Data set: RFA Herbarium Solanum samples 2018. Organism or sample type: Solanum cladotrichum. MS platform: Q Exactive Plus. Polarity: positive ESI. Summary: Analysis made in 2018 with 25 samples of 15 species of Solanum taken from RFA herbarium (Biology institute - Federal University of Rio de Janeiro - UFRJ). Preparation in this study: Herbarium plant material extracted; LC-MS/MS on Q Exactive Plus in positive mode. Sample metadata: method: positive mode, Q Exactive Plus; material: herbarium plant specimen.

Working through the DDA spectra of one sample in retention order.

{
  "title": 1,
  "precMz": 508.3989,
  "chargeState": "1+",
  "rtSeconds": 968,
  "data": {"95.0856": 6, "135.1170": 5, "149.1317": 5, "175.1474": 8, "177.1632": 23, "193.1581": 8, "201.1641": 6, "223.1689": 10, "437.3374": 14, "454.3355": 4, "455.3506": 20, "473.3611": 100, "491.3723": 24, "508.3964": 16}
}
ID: Likely formula C30H50O5 ([M+NH4]+, ion C30H54NO5+). (p = 0.89).
Peak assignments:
508.3964 C30H54NO5+ (precursor)
491.3723 C30H51O5+
473.3611 C30H49O4+
455.3506 C30H47O3+
223.1689 C14H23O2+
201.1641 C15H21+
193.1581 C13H21O+
177.1632 C13H21+
175.1474 C13H19+
149.1317 C11H17+
135.1170 C10H15+
95.0856 C7H11+

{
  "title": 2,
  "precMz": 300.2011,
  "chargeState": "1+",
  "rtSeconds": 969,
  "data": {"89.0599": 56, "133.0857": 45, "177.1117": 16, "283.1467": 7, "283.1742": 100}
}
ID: Best structure, with high confidence: Hexaethylene glycol, OCCOCCOCCOCCOCCOCCO (C12H26O7, [M+NH4]+). (p = 0.93).
Peak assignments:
283.1742 C12H27O7+
133.0857 C6H13O3+ from *CCOCCOCCO
89.0599 C4H9O2+ from *CCOCCO
Ranked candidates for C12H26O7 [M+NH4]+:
Hexaethylene glycol, OCCOCCOCCOCCOCCOCCO, p=93%
none of these, p=7%

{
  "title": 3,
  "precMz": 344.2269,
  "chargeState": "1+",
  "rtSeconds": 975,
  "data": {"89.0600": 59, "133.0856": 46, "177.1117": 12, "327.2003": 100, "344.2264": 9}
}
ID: Best structure, with high confidence: heptaethylene glycol, OCCOCCOCCOCCOCCOCCOCCO (C14H30O8, [M+NH4]+). Class: Organooxygen compounds. (p = 0.94).
Peak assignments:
344.2264 C14H34NO8+ (precursor)
327.2003 C14H31O8+
177.1117 C8H17O4+ from *CCOCCOCCOCCO
133.0856 C6H13O3+ from *CCOCCOCCO
89.0600 C4H9O2+ from *CCOCCO
Ranked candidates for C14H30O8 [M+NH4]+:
heptaethylene glycol, OCCOCCOCCOCCOCCOCCOCCO, p=94%
none of these, p=6%

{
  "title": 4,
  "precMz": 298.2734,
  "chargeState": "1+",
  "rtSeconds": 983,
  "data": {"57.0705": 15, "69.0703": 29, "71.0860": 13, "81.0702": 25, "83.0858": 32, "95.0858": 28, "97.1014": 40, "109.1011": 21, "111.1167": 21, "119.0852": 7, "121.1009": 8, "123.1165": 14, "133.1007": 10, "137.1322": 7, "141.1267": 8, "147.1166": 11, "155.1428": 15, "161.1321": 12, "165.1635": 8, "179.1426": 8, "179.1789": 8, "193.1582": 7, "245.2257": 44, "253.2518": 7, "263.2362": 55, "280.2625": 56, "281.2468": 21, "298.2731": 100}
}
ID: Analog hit: FA 18:2 | [M+H]+ | delta +17.0265 | +H3N. Ion formula C18H36NO2+. Suggests ammonia added, most simply the ammonium adduct of the same compound. The link is tentative.
Peak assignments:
298.2731 C18H36NO2+ (precursor)
280.2625 C18H34NO+
263.2362 C18H31O+
245.2257 C18H29+
179.1789 C13H23+
165.1635 C12H21+
161.1321 C12H17+
147.1166 C11H15+
137.1322 C10H17+
133.1007 C10H13+
123.1165 C9H15+
121.1009 C9H13+
119.0852 C9H11+
111.1167 C8H15+
109.1011 C8H13+
97.1014 C7H13+
95.0858 C7H11+
83.0858 C6H11+
81.0702 C6H9+
71.0860 C5H11+
69.0703 C5H9+
57.0705 C4H9+

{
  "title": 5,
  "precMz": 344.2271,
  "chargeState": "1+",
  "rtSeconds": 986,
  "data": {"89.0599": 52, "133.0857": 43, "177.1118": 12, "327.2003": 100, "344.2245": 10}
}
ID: Best structure, with high confidence: heptaethylene glycol, OCCOCCOCCOCCOCCOCCOCCO (C14H30O8, [M+NH4]+). (p = 0.94).
Peak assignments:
344.2245 C14H34NO8+ (precursor)
327.2003 C14H31O8+
177.1118 C8H17O4+ from *CCOCCOCCOCCO
133.0857 C6H13O3+ from *CCOCCOCCO
89.0599 C4H9O2+ from *CCOCCO
Ranked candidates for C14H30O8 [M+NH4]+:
heptaethylene glycol, OCCOCCOCCOCCOCCOCCOCCO, p=94%
none of these, p=6%

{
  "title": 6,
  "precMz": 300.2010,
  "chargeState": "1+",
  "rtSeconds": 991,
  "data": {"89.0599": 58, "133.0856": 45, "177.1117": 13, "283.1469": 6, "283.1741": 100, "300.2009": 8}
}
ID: Best structure, with high confidence: Hexaethylene glycol, OCCOCCOCCOCCOCCOCCO (C12H26O7, [M+NH4]+). Class: Organooxygen compounds. (p = 0.93).
Peak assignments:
300.2009 C12H30NO7+ (precursor)
283.1741 C12H27O7+
133.0856 C6H13O3+ from *CCOCCOCCO
89.0599 C4H9O2+ from *CCOCCO
Ranked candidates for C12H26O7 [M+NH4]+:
Hexaethylene glycol, OCCOCCOCCOCCOCCOCCO, p=93%
none of these, p=7%

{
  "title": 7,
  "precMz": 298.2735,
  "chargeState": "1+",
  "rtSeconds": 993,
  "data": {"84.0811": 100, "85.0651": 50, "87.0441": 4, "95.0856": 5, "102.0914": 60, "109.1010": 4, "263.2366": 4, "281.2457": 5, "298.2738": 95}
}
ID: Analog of GABA-C13:0 (CCCCCCCCCCCCC(=O)NCCCC(=O)O); mass difference -1.9793, +CH2 -O. Likely C18H35NO2, observed as [M+H]+. The formula is firmer than the structure.
Peak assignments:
298.2738 C18H36NO2+ (precursor)
109.1010 C8H13+
102.0914 C5H12NO+
95.0856 C7H11+
87.0441 C4H7O2+
85.0651 C5H9O+
84.0811 C5H10N+

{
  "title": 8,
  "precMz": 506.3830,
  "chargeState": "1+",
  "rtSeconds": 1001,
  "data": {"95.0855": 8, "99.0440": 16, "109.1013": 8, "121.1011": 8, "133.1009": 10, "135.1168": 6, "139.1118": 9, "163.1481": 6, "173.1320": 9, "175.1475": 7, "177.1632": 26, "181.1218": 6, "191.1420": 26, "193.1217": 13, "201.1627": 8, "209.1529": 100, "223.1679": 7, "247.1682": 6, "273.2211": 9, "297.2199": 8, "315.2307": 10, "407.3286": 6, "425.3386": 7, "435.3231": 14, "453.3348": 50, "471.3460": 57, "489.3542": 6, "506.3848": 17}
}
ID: Likely formula C30H48O5 ([M+NH4]+, ion C30H52NO5+). (p = 0.99).
Peak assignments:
506.3848 C30H52NO5+ (precursor)
471.3460 C30H47O4+
453.3348 C30H45O3+
315.2307 C21H31O2+
273.2211 C19H29O+
247.1682 C16H23O2+
209.1529 C13H21O2+
201.1627 C15H21+
193.1217 C12H17O2+
191.1420 C13H19O+
181.1218 C11H17O2+
177.1632 C13H21+
175.1475 C13H19+
173.1320 C13H17+
163.1481 C12H19+
139.1118 C9H15O+
135.1168 C10H15+
133.1009 C10H13+
121.1011 C9H13+
109.1013 C8H13+
99.0440 C5H7O2+
95.0855 C7H11+

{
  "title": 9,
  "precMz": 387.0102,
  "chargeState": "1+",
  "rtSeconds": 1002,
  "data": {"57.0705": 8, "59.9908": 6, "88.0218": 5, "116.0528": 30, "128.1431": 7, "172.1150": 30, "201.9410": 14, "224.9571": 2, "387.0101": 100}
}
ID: No confident match or formula.

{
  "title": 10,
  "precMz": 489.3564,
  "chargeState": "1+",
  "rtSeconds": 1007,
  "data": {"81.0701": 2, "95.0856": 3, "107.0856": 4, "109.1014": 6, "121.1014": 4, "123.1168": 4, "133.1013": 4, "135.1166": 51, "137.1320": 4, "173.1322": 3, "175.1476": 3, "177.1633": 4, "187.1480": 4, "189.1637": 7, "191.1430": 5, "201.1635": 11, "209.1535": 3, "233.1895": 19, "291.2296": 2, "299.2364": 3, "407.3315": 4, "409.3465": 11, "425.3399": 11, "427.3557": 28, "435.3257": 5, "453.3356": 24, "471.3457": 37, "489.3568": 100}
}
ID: Composition C30H49O5+; not identified further. (p = 1.00).
Peak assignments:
489.3568 C30H49O5+ (precursor)
471.3457 C30H47O4+
453.3356 C30H45O3+
435.3257 C30H43O2+
427.3557 C29H47O2+
425.3399 C29H45O2+
409.3465 C29H45O+
299.2364 C21H31O+
233.1895 C16H25O+
209.1535 C13H21O2+
201.1635 C15H21+
191.1430 C13H19O+
189.1637 C14H21+
187.1480 C14H19+
177.1633 C13H21+
175.1476 C13H19+
173.1322 C13H17+
137.1320 C10H17+
135.1166 C10H15+
133.1013 C10H13+
123.1168 C9H15+
121.1014 C9H13+
109.1014 C8H13+
107.0856 C8H11+
95.0856 C7H11+
81.0701 C6H9+

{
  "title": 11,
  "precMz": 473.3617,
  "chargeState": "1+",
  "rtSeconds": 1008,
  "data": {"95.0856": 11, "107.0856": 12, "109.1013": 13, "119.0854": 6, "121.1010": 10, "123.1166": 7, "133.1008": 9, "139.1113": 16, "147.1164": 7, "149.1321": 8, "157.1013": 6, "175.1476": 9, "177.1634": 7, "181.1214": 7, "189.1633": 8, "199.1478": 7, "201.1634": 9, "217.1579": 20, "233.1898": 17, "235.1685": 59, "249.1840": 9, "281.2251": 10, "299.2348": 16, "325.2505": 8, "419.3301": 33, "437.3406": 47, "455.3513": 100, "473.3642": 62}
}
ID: Likely formula C30H48O4 ([M+H]+, ion C30H49O4+). (p = 0.70).
Peak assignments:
473.3642 C30H49O4+ (precursor)
455.3513 C30H47O3+
437.3406 C30H45O2+
419.3301 C30H43O+
281.2251 C21H29+
249.1840 C16H25O2+
235.1685 C15H23O2+
233.1898 C16H25O+
217.1579 C15H21O+
201.1634 C15H21+
199.1478 C15H19+
189.1633 C14H21+
181.1214 C11H17O2+
177.1634 C13H21+
175.1476 C13H19+
157.1013 C12H13+
149.1321 C11H17+
147.1164 C11H15+
139.1113 C9H15O+
133.1008 C10H13+
123.1166 C9H15+
121.1010 C9H13+
119.0854 C9H11+
109.1013 C8H13+
107.0856 C8H11+
95.0856 C7H11+

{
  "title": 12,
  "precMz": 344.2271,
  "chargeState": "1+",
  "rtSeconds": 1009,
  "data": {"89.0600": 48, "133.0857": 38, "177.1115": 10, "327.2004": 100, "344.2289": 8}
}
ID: Best structure, with high confidence: heptaethylene glycol, OCCOCCOCCOCCOCCOCCOCCO (C14H30O8, [M+NH4]+). Class: Organooxygen compounds. (p = 0.94).
Peak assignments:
344.2289 C14H34NO8+ (precursor)
327.2004 C14H31O8+
177.1115 C8H17O4+ from *CCOCCOCCOCCO
133.0857 C6H13O3+ from *CCOCCOCCO
89.0600 C4H9O2+ from *CCOCCO
Ranked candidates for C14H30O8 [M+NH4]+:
heptaethylene glycol, OCCOCCOCCOCCOCCOCCOCCO, p=94%
none of these, p=6%

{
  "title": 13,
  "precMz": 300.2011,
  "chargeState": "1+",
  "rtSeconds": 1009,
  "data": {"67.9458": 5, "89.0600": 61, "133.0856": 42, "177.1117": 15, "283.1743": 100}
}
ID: Best structure, with high confidence: Hexaethylene glycol, OCCOCCOCCOCCOCCOCCO (C12H26O7, [M+NH4]+). Class: Organooxygen compounds. (p = 0.94).
Peak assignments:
283.1743 C12H27O7+
133.0856 C6H13O3+ from *CCOCCOCCO
89.0600 C4H9O2+ from *CCOCCO
Ranked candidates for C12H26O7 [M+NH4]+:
Hexaethylene glycol, OCCOCCOCCOCCOCCOCCO, p=94%
none of these, p=6%

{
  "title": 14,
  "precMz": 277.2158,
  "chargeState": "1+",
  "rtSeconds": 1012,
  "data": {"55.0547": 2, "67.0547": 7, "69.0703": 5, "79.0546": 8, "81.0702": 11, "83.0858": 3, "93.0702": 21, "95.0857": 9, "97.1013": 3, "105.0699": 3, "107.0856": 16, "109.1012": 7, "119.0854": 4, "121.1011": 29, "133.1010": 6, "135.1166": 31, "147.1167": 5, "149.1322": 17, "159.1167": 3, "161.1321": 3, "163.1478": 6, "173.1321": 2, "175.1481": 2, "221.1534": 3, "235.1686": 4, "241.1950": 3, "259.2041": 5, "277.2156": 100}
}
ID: Composition C18H29O2+; not identified further. (p = 1.00).
Peak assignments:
277.2156 C18H29O2+ (precursor)
241.1950 C18H25+
235.1686 C15H23O2+
221.1534 C14H21O2+
175.1481 C13H19+
173.1321 C13H17+
163.1478 C12H19+
161.1321 C12H17+
159.1167 C12H15+
149.1322 C11H17+
147.1167 C11H15+
135.1166 C10H15+
133.1010 C10H13+
121.1011 C9H13+
119.0854 C9H11+
109.1012 C8H13+
107.0856 C8H11+
105.0699 C8H9+
97.1013 C7H13+
95.0857 C7H11+
93.0702 C7H9+
83.0858 C6H11+
81.0702 C6H9+
79.0546 C6H7+
69.0703 C5H9+
67.0547 C5H7+
55.0547 C4H7+

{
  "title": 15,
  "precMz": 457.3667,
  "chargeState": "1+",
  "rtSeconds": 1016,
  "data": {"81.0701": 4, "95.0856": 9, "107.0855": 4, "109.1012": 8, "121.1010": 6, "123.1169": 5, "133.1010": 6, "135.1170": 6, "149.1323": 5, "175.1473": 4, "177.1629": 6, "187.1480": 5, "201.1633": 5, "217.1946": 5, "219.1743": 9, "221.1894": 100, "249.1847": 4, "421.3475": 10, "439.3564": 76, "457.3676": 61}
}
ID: Composition C30H49O3+; not identified further. (p = 0.99).
Peak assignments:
457.3676 C30H49O3+ (precursor)
439.3564 C30H47O2+
249.1847 C16H25O2+
221.1894 C15H25O+
219.1743 C15H23O+
217.1946 C16H25+
201.1633 C15H21+
187.1480 C14H19+
177.1629 C13H21+
175.1473 C13H19+
149.1323 C11H17+
135.1170 C10H15+
133.1010 C10H13+
123.1169 C9H15+
121.1010 C9H13+
109.1012 C8H13+
107.0855 C8H11+
95.0856 C7H11+
81.0701 C6H9+

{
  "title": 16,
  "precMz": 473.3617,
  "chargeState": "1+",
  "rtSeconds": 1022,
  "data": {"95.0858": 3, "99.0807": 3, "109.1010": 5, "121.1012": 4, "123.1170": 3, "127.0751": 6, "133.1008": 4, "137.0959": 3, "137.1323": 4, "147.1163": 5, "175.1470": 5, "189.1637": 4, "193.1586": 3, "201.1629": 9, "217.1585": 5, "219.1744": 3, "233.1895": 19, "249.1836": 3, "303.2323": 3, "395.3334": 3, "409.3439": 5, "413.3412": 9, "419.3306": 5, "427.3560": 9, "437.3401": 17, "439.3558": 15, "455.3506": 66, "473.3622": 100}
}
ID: Composition C30H49O4+; not identified further. Class: Prenol lipids. (p = 0.99).
Peak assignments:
473.3622 C30H49O4+ (precursor)
455.3506 C30H47O3+
437.3401 C30H45O2+
427.3560 C29H47O2+
419.3306 C30H43O+
413.3412 C28H45O2+
303.2323 C20H31O2+
249.1836 C16H25O2+
233.1895 C16H25O+
219.1744 C15H23O+
217.1585 C15H21O+
201.1629 C15H21+
193.1586 C13H21O+
189.1637 C14H21+
175.1470 C13H19+
147.1163 C11H15+
137.1323 C10H17+
137.0959 C9H13O+
133.1008 C10H13+
127.0751 C7H11O2+
123.1170 C9H15+
121.1012 C9H13+
109.1010 C8H13+
99.0807 C6H11O+
95.0858 C7H11+

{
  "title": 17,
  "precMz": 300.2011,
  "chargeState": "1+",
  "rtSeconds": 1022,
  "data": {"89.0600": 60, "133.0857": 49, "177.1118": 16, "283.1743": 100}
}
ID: Best structure, with high confidence: Hexaethylene glycol, OCCOCCOCCOCCOCCOCCO (C12H26O7, [M+NH4]+). Class: Organooxygen compounds. (p = 0.94).
Peak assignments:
283.1743 C12H27O7+
133.0857 C6H13O3+ from *CCOCCOCCO
89.0600 C4H9O2+ from *CCOCCO
Ranked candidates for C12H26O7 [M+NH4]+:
Hexaethylene glycol, OCCOCCOCCOCCOCCOCCO, p=94%
none of these, p=6%

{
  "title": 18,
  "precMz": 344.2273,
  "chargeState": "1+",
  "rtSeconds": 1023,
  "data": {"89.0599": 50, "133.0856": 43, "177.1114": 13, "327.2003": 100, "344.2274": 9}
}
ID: Best structure, with high confidence: heptaethylene glycol, OCCOCCOCCOCCOCCOCCOCCO (C14H30O8, [M+NH4]+). (p = 0.94).
Peak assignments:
344.2274 C14H34NO8+ (precursor)
327.2003 C14H31O8+
177.1114 C8H17O4+ from *CCOCCOCCOCCO
133.0856 C6H13O3+ from *CCOCCOCCO
89.0599 C4H9O2+ from *CCOCCO
Ranked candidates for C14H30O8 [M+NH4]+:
heptaethylene glycol, OCCOCCOCCOCCOCCOCCOCCO, p=94%
none of these, p=6%

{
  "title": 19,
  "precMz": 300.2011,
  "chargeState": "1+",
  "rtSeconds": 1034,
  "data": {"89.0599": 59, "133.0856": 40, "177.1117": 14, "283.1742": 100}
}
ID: Best structure, with high confidence: Hexaethylene glycol, OCCOCCOCCOCCOCCOCCO (C12H26O7, [M+NH4]+). Class: Organooxygen compounds. (p = 0.94).
Peak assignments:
283.1742 C12H27O7+
133.0856 C6H13O3+ from *CCOCCOCCO
89.0599 C4H9O2+ from *CCOCCO
Ranked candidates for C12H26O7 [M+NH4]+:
Hexaethylene glycol, OCCOCCOCCOCCOCCOCCO, p=94%
none of these, p=6%

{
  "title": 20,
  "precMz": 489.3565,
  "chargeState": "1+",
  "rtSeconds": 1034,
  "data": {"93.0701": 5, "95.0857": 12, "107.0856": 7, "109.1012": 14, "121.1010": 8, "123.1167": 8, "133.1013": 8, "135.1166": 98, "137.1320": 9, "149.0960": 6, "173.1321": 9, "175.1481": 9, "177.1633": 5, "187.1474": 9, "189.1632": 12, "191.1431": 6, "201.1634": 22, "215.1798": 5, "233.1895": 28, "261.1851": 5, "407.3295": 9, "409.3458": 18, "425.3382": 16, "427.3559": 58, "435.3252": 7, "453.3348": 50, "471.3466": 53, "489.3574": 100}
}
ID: Composition C30H49O5+; not identified further. (p = 1.00).
Peak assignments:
489.3574 C30H49O5+ (precursor)
471.3466 C30H47O4+
453.3348 C30H45O3+
435.3252 C30H43O2+
427.3559 C29H47O2+
409.3458 C29H45O+
407.3295 C29H43O+
261.1851 C17H25O2+
233.1895 C16H25O+
215.1798 C16H23+
201.1634 C15H21+
191.1431 C13H19O+
189.1632 C14H21+
187.1474 C14H19+
177.1633 C13H21+
175.1481 C13H19+
173.1321 C13H17+
149.0960 C10H13O+
137.1320 C10H17+
135.1166 C10H15+
133.1013 C10H13+
123.1167 C9H15+
121.1010 C9H13+
109.1012 C8H13+
107.0856 C8H11+
95.0857 C7H11+
93.0701 C7H9+

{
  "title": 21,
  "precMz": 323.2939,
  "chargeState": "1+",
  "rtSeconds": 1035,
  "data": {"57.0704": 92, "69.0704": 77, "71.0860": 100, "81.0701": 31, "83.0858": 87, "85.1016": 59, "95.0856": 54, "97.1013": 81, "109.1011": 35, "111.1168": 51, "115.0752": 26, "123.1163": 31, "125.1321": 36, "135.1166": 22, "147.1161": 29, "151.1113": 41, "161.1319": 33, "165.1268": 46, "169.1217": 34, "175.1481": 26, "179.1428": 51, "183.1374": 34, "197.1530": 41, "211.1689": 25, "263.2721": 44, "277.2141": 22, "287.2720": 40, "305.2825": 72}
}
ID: Composition C21H39O2+; not identified further. Class: Fatty Acyls. (p = 1.00).
Peak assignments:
305.2825 C21H37O+
287.2720 C21H35+
263.2721 C19H35+
211.1689 C13H23O2+
197.1530 C12H21O2+
183.1374 C11H19O2+
179.1428 C12H19O+
175.1481 C13H19+
169.1217 C10H17O2+
165.1268 C11H17O+
161.1319 C12H17+
151.1113 C10H15O+
147.1161 C11H15+
135.1166 C10H15+
125.1321 C9H17+
123.1163 C9H15+
115.0752 C6H11O2+
111.1168 C8H15+
109.1011 C8H13+
97.1013 C7H13+
95.0856 C7H11+
85.1016 C6H13+
83.0858 C6H11+
81.0701 C6H9+
71.0860 C5H11+
69.0704 C5H9+
57.0704 C4H9+

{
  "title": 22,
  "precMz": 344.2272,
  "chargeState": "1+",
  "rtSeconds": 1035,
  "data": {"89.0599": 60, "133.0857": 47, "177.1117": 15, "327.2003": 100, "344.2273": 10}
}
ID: Best structure, with high confidence: heptaethylene glycol, OCCOCCOCCOCCOCCOCCOCCO (C14H30O8, [M+NH4]+). (p = 0.94).
Peak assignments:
344.2273 C14H34NO8+ (precursor)
327.2003 C14H31O8+
177.1117 C8H17O4+ from *CCOCCOCCOCCO
133.0857 C6H13O3+ from *CCOCCOCCO
89.0599 C4H9O2+ from *CCOCCO
Ranked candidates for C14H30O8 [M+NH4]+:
heptaethylene glycol, OCCOCCOCCOCCOCCOCCOCCO, p=94%
none of these, p=6%
